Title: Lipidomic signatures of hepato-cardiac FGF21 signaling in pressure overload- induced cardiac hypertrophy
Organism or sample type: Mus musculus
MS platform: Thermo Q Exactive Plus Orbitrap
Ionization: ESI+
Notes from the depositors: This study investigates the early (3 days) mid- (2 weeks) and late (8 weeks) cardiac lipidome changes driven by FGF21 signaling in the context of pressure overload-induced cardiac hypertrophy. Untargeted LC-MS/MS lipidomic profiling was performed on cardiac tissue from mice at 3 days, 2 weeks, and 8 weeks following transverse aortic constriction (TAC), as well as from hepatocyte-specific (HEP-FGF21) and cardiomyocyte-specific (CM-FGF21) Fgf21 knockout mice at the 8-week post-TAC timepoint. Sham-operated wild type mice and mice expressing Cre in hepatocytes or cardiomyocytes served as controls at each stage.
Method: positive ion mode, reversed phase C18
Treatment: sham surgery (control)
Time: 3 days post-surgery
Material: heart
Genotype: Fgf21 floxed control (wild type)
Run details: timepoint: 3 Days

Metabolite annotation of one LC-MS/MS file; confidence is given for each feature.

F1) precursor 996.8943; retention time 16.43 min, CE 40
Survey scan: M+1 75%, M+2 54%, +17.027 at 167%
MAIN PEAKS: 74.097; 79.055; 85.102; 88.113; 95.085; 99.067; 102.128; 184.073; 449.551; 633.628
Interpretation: Ion formula C64H118NO6+; adduct and structure open. Likely class: Glycerolipids.
Fragment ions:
- m/z 79.055 C6H7+
- m/z 85.102 C6H13+
- m/z 95.085 C7H11+
- m/z 184.073 C9H12O4+•

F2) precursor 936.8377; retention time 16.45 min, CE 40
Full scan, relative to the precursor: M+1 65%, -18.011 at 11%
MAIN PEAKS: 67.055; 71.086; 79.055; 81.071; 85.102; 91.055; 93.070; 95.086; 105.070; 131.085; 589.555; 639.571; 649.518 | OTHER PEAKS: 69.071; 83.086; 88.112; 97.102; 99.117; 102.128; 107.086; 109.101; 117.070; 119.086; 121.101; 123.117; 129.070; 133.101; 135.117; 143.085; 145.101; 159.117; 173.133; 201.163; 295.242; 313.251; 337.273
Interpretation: Ion formula C61H110NO5+; adduct and structure open. This ion alone may not settle the call.
Fragment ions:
- m/z 67.055 C5H7+
- m/z 69.071 C5H9+
- m/z 71.086 C5H11+
- m/z 79.055 C6H7+
- m/z 81.071 C6H9+
- m/z 83.086 C6H11+
- m/z 85.102 C6H13+
- m/z 88.112 C5H14N+
- m/z 91.055 C7H7+
- m/z 93.070 C7H9+
- m/z 95.086 C7H11+
- m/z 97.102 C7H13+
- m/z 99.117 C7H15+
- m/z 105.070 C8H9+
- m/z 107.086 C8H11+
- m/z 109.101 C8H13+
- m/z 117.070 C9H9+
- m/z 119.086 C9H11+
- m/z 121.101 C9H13+
- m/z 131.085 C10H11+
- m/z 133.101 C10H13+
- m/z 135.117 C10H15+
- m/z 145.101 C11H13+
- m/z 173.133 C13H17+
- m/z 295.242 C22H31+
- m/z 589.555 C39H73O3+
- m/z 639.571 C43H75O3+

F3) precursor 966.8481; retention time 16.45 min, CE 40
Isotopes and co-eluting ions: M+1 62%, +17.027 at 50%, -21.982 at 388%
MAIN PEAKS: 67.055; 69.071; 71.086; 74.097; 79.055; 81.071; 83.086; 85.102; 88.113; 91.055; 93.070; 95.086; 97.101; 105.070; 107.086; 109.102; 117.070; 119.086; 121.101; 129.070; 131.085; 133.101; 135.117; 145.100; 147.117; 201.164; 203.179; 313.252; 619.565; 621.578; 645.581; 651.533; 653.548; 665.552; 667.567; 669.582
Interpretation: Ion formula C62H112NO6+; adduct and structure open. Likely class: Glycerolipids.
Fragment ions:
- m/z 67.055 C5H7+
- m/z 69.071 C5H9+
- m/z 71.086 C5H11+
- m/z 79.055 C6H7+
- m/z 81.071 C6H9+
- m/z 83.086 C6H11+
- m/z 85.102 C6H13+
- m/z 91.055 C7H7+
- m/z 93.070 C7H9+
- m/z 95.086 C7H11+
- m/z 97.101 C7H13+
- m/z 105.070 C8H9+
- m/z 107.086 C8H11+
- m/z 109.102 C8H13+
- m/z 117.070 C9H9+
- m/z 119.086 C9H11+
- m/z 121.101 C9H13+
- m/z 129.070 C10H9+
- m/z 131.085 C10H11+
- m/z 133.101 C10H13+
- m/z 135.117 C10H15+
- m/z 147.117 C11H15+
- m/z 201.164 C15H21+
- m/z 203.179 C15H23+
- m/z 313.252 C22H33O+
- m/z 619.565 C40H75O4+
- m/z 645.581 C42H77O4+
- m/z 651.533 C43H71O4+
- m/z 665.552 C44H73O4+
- m/z 667.567 C44H75O4+
- m/z 669.582 C44H77O4+

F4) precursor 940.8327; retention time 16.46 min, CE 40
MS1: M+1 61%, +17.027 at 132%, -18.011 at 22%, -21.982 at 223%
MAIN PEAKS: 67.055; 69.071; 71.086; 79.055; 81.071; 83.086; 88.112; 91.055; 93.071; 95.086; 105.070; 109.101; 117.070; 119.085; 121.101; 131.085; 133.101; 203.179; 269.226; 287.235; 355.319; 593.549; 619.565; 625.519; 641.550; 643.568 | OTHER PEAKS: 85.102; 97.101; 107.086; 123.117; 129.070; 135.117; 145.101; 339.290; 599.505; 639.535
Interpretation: C60H110NO6+; most likely C60H106O6 as [M+NH4]+. No structure assigned. Likely class: Glycerolipids.
Fragment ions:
- m/z 67.055 C5H7+
- m/z 69.071 C5H9+
- m/z 71.086 C5H11+
- m/z 79.055 C6H7+
- m/z 81.071 C6H9+
- m/z 83.086 C6H11+
- m/z 85.102 C6H13+
- m/z 91.055 C7H7+
- m/z 93.071 C7H9+
- m/z 95.086 C7H11+
- m/z 97.101 C7H13+
- m/z 105.070 C8H9+
- m/z 107.086 C8H11+
- m/z 109.101 C8H13+
- m/z 117.070 C9H9+
- m/z 119.085 C9H11+
- m/z 121.101 C9H13+
- m/z 123.117 C9H15+
- m/z 129.070 C10H9+
- m/z 131.085 C10H11+
- m/z 133.101 C10H13+
- m/z 135.117 C10H15+
- m/z 145.101 C11H13+
- m/z 203.179 C15H23+
- m/z 269.226 C20H29+
- m/z 339.290 C21H39O3+
- m/z 593.549 C38H73O4+
- m/z 599.505 C39H67O4+
- m/z 619.565 C40H75O4+
- m/z 625.519 C41H69O4+
- m/z 639.535 C42H71O4+
- m/z 641.550 C42H73O4+
- m/z 643.568 C42H75O4+

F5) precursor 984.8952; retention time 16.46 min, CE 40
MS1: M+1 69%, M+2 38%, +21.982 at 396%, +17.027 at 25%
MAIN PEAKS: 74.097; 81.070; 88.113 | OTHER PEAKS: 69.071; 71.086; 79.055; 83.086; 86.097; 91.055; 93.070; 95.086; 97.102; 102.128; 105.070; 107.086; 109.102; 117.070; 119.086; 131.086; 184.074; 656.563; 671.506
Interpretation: Ion formula C63H118NO6+; adduct and structure open. Likely class: Glycerolipids.
Fragment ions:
- m/z 69.071 C5H9+
- m/z 79.055 C6H7+
- m/z 81.070 C6H9+
- m/z 83.086 C6H11+
- m/z 91.055 C7H7+
- m/z 93.070 C7H9+
- m/z 95.086 C7H11+
- m/z 105.070 C8H9+
- m/z 109.102 C8H13+
- m/z 131.086 C10H11+

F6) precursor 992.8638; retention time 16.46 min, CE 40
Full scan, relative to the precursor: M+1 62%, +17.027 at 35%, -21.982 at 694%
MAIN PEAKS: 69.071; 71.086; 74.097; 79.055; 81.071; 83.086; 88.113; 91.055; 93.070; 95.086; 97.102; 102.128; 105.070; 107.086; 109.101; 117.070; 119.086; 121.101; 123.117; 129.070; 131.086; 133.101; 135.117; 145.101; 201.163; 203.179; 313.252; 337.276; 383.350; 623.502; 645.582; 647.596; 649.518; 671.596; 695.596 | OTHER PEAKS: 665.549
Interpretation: Ion formula C64H114NO6+; adduct and structure open. Likely class: Glycerolipids.
Fragment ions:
- m/z 69.071 C5H9+
- m/z 71.086 C5H11+
- m/z 79.055 C6H7+
- m/z 81.071 C6H9+
- m/z 83.086 C6H11+
- m/z 91.055 C7H7+
- m/z 93.070 C7H9+
- m/z 95.086 C7H11+
- m/z 97.102 C7H13+
- m/z 105.070 C8H9+
- m/z 107.086 C8H11+
- m/z 109.101 C8H13+
- m/z 117.070 C9H9+
- m/z 119.086 C9H11+
- m/z 121.101 C9H13+
- m/z 123.117 C9H15+
- m/z 129.070 C10H9+
- m/z 131.086 C10H11+
- m/z 133.101 C10H13+
- m/z 135.117 C10H15+
- m/z 145.101 C11H13+
- m/z 201.163 C15H21+
- m/z 203.179 C15H23+
- m/z 313.252 C22H33O+
- m/z 337.276 C21H37O3+
- m/z 623.502 C41H67O4+
- m/z 645.582 C42H77O4+
- m/z 647.596 C42H79O4+
- m/z 649.518 C43H69O4+
- m/z 665.549 C44H73O4+
- m/z 671.596 C44H79O4+
- m/z 695.596 C46H79O4+

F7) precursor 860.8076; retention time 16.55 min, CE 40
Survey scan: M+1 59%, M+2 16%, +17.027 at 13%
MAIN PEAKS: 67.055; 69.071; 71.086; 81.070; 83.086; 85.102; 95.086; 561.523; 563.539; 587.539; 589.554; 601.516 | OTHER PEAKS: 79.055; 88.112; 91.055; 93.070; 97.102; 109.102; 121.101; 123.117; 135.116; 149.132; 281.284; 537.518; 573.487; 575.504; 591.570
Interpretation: C55H106NO5+; most likely C55H102O5 as [M+NH4]+. No structure assigned. Likely class: Glycerolipids.
Fragment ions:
- m/z 67.055 C5H7+
- m/z 69.071 C5H9+
- m/z 71.086 C5H11+
- m/z 79.055 C6H7+
- m/z 81.070 C6H9+
- m/z 83.086 C6H11+
- m/z 85.102 C6H13+
- m/z 93.070 C7H9+
- m/z 95.086 C7H11+
- m/z 97.102 C7H13+
- m/z 561.523 C37H69O3+
- m/z 563.539 C37H71O3+
- m/z 587.539 C39H71O3+
- m/z 589.554 C39H73O3+

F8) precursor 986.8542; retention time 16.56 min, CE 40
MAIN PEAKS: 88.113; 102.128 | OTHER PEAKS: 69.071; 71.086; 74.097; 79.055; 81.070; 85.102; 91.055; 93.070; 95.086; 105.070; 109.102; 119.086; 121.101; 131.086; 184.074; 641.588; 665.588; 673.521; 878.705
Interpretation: Ion formula C65H112NO5+; adduct and structure open. This ion alone may not settle the call.
Fragment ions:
- m/z 71.086 C5H11+
- m/z 74.097 C4H12N+
- m/z 79.055 C6H7+
- m/z 81.070 C6H9+
- m/z 85.102 C6H13+
- m/z 88.113 C5H14N+
- m/z 91.055 C7H7+
- m/z 93.070 C7H9+
- m/z 95.086 C7H11+
- m/z 102.128 C6H16N+
- m/z 641.588 C43H77O3+
- m/z 665.588 C45H77O3+
- m/z 673.521 C45H69O4+

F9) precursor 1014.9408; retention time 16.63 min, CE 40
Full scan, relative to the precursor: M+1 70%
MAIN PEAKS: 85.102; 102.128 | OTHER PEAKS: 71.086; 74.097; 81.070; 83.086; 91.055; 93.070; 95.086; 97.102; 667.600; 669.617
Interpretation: Ion formula C65H124NO6+; adduct and structure open. Likely class: Glycerolipids.
Fragment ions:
- m/z 85.102 C6H13+
- m/z 669.617 C45H81O3+

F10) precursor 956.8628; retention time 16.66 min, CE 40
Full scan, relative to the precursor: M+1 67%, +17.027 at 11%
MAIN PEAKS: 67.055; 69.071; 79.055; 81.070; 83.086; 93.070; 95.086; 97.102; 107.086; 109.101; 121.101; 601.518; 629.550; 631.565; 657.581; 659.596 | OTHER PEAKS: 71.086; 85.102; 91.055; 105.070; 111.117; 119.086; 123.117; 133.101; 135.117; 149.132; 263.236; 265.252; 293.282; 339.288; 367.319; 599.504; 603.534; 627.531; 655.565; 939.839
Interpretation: Lipid: TG 58:4 (C61H110O6, [M+NH4]+).
Fragment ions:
- m/z 67.055 C5H7+
- m/z 69.071 C5H9+
- m/z 71.086 C5H11+
- m/z 79.055 C6H7+
- m/z 81.070 C6H9+
- m/z 83.086 C6H11+
- m/z 91.055 C7H7+
- m/z 93.070 C7H9+
- m/z 95.086 C7H11+
- m/z 97.102 C7H13+
- m/z 105.070 C8H9+
- m/z 107.086 C8H11+
- m/z 109.101 C8H13+
- m/z 121.101 C9H13+
- m/z 123.117 C9H15+
- m/z 135.117 C10H15+
- m/z 263.236 C18H31O+
- m/z 601.518 C39H69O4+
- m/z 629.550 C41H73O4+
- m/z 631.565 C41H75O4+
- m/z 657.581 C43H77O4+
- m/z 659.596 C43H79O4+

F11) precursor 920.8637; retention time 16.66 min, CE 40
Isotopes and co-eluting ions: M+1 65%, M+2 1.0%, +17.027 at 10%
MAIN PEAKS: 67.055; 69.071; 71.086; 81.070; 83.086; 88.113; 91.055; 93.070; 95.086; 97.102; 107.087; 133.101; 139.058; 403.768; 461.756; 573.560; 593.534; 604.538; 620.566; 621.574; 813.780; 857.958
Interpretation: Ion formula C58H114NO6+; adduct and structure open. Likely class: Glycerolipids.
Fragment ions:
- m/z 67.055 C5H7+
- m/z 69.071 C5H9+
- m/z 71.086 C5H11+
- m/z 81.070 C6H9+
- m/z 83.086 C6H11+
- m/z 91.055 C7H7+
- m/z 93.070 C7H9+
- m/z 95.086 C7H11+
- m/z 97.102 C7H13+
- m/z 107.087 C8H11+
- m/z 133.101 C10H13+
- m/z 573.560 C39H73O2+
- m/z 620.566 C39H74NO4+

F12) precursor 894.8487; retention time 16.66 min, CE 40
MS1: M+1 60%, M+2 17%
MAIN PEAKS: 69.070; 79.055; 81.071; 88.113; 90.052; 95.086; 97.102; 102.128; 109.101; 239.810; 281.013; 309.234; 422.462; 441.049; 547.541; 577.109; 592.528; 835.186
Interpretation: Ion formula C56H112NO6+; adduct and structure open. Likely class: Glycerolipids.
Fragment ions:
- m/z 69.070 C5H9+
- m/z 79.055 C6H7+
- m/z 81.071 C6H9+
- m/z 95.086 C7H11+
- m/z 97.102 C7H13+
- m/z 109.101 C8H13+

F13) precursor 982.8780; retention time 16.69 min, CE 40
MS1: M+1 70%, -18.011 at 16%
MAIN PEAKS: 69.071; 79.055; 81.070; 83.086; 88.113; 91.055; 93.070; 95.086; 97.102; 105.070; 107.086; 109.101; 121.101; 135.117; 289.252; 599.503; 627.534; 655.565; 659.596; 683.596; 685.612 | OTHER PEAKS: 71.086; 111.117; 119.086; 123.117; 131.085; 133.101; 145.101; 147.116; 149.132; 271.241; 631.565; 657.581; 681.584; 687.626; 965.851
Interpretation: Ion formula C63H116NO6+; adduct and structure open. Likely class: Glycerolipids.
Fragment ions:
- m/z 69.071 C5H9+
- m/z 71.086 C5H11+
- m/z 79.055 C6H7+
- m/z 81.070 C6H9+
- m/z 83.086 C6H11+
- m/z 91.055 C7H7+
- m/z 93.070 C7H9+
- m/z 95.086 C7H11+
- m/z 97.102 C7H13+
- m/z 105.070 C8H9+
- m/z 107.086 C8H11+
- m/z 109.101 C8H13+
- m/z 111.117 C8H15+
- m/z 119.086 C9H11+
- m/z 121.101 C9H13+
- m/z 123.117 C9H15+
- m/z 131.085 C10H11+
- m/z 133.101 C10H13+
- m/z 135.117 C10H15+
- m/z 145.101 C11H13+
- m/z 149.132 C11H17+
- m/z 271.241 C20H31+
- m/z 599.503 C39H67O4+
- m/z 627.534 C41H71O4+
- m/z 631.565 C41H75O4+
- m/z 655.565 C43H75O4+
- m/z 657.581 C43H77O4+
- m/z 659.596 C43H79O4+
- m/z 681.584 C45H77O4+
- m/z 683.596 C45H79O4+
- m/z 685.612 C45H81O4+
- m/z 965.851 C63H113O6+

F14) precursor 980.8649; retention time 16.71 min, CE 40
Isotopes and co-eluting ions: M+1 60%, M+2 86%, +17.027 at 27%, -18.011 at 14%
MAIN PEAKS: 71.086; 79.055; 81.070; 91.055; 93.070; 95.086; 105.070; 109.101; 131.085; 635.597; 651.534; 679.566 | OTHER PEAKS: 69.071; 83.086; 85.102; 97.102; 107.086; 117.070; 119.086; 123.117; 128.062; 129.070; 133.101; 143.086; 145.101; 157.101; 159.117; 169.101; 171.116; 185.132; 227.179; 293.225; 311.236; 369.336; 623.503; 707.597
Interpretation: Tentative composition C63H114NO6+.
Fragment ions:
- m/z 69.071 C5H9+
- m/z 71.086 C5H11+
- m/z 79.055 C6H7+
- m/z 81.070 C6H9+
- m/z 83.086 C6H11+
- m/z 85.102 C6H13+
- m/z 91.055 C7H7+
- m/z 93.070 C7H9+
- m/z 95.086 C7H11+
- m/z 97.102 C7H13+
- m/z 105.070 C8H9+
- m/z 109.101 C8H13+
- m/z 117.070 C9H9+
- m/z 119.086 C9H11+
- m/z 123.117 C9H15+
- m/z 129.070 C10H9+
- m/z 131.085 C10H11+
- m/z 143.086 C11H11+
- m/z 145.101 C11H13+
- m/z 171.116 C13H15+
- m/z 623.503 C41H67O4+
- m/z 635.597 C41H79O4+
- m/z 651.534 C43H71O4+
- m/z 679.566 C45H75O4+
- m/z 707.597 C47H79O4+

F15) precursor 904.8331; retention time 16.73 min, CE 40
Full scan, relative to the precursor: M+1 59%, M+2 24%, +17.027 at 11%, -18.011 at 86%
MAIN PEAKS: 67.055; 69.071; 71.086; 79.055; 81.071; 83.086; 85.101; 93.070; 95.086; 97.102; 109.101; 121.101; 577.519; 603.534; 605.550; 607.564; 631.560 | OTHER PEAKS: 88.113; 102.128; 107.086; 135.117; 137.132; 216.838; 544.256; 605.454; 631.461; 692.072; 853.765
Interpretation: [M+NH4]+ of TG 54:2, C57H106O6 (rule-based lipid annotation).
Fragment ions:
- m/z 67.055 C5H7+
- m/z 69.071 C5H9+
- m/z 71.086 C5H11+
- m/z 79.055 C6H7+
- m/z 81.071 C6H9+
- m/z 83.086 C6H11+
- m/z 85.101 C6H13+
- m/z 88.113 C5H14N+
- m/z 93.070 C7H9+
- m/z 95.086 C7H11+
- m/z 97.102 C7H13+
- m/z 102.128 C6H16N+
- m/z 107.086 C8H11+
- m/z 109.101 C8H13+
- m/z 121.101 C9H13+
- m/z 135.117 C10H15+
- m/z 137.132 C10H17+
- m/z 577.519 C37H69O4+
- m/z 603.534 C39H71O4+
- m/z 605.550 C39H73O4+

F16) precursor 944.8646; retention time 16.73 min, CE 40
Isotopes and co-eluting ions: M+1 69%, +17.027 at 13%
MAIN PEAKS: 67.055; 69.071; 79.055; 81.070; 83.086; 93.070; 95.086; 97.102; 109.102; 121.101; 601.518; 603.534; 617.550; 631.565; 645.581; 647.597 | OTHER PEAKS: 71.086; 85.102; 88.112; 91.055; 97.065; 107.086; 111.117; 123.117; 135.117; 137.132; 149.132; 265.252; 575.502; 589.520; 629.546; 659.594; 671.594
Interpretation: triacylglycerol; TG 57:3; C60H110O6; [M+NH4]+.
Fragment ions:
- m/z 67.055 C5H7+
- m/z 69.071 C5H9+
- m/z 71.086 C5H11+
- m/z 79.055 C6H7+
- m/z 81.070 C6H9+
- m/z 83.086 C6H11+
- m/z 85.102 C6H13+
- m/z 91.055 C7H7+
- m/z 93.070 C7H9+
- m/z 95.086 C7H11+
- m/z 97.102 C7H13+
- m/z 107.086 C8H11+
- m/z 109.102 C8H13+
- m/z 121.101 C9H13+
- m/z 123.117 C9H15+
- m/z 135.117 C10H15+
- m/z 601.518 C39H69O4+
- m/z 603.534 C39H71O4+
- m/z 617.550 C40H73O4+
- m/z 631.565 C41H75O4+
- m/z 645.581 C42H77O4+
- m/z 647.597 C42H79O4+

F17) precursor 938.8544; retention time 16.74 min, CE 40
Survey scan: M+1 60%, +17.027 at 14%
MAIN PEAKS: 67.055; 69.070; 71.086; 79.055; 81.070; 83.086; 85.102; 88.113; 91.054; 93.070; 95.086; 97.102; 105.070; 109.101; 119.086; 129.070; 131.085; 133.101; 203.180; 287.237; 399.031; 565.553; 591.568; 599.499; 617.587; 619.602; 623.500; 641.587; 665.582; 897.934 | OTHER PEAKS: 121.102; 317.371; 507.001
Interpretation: Ion formula C61H112NO5+; adduct and structure open. This ion alone may not settle the call.
Fragment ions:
- m/z 67.055 C5H7+
- m/z 69.070 C5H9+
- m/z 71.086 C5H11+
- m/z 79.055 C6H7+
- m/z 81.070 C6H9+
- m/z 83.086 C6H11+
- m/z 85.102 C6H13+
- m/z 88.113 C5H14N+
- m/z 91.054 C7H7+
- m/z 93.070 C7H9+
- m/z 95.086 C7H11+
- m/z 97.102 C7H13+
- m/z 105.070 C8H9+
- m/z 109.101 C8H13+
- m/z 119.086 C9H11+
- m/z 121.102 C9H13+
- m/z 129.070 C10H9+
- m/z 131.085 C10H11+
- m/z 133.101 C10H13+
- m/z 203.180 C15H23+
- m/z 287.237 C20H31O+
- m/z 617.587 C41H77O3+
- m/z 619.602 C41H79O3+
- m/z 641.587 C43H77O3+

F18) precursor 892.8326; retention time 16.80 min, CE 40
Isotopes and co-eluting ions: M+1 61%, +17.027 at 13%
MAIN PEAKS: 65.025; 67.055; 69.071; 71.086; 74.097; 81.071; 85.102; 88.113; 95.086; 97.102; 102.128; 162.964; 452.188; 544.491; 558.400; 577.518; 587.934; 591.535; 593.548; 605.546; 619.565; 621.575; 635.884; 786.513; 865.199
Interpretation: Ion formula C56H110NO6+; adduct and structure open. Likely class: Glycerolipids.
Fragment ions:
- m/z 67.055 C5H7+
- m/z 69.071 C5H9+
- m/z 71.086 C5H11+
- m/z 81.071 C6H9+
- m/z 85.102 C6H13+
- m/z 95.086 C7H11+
- m/z 97.102 C7H13+
- m/z 577.518 C37H69O4+
- m/z 591.535 C38H71O4+
- m/z 619.565 C40H75O4+
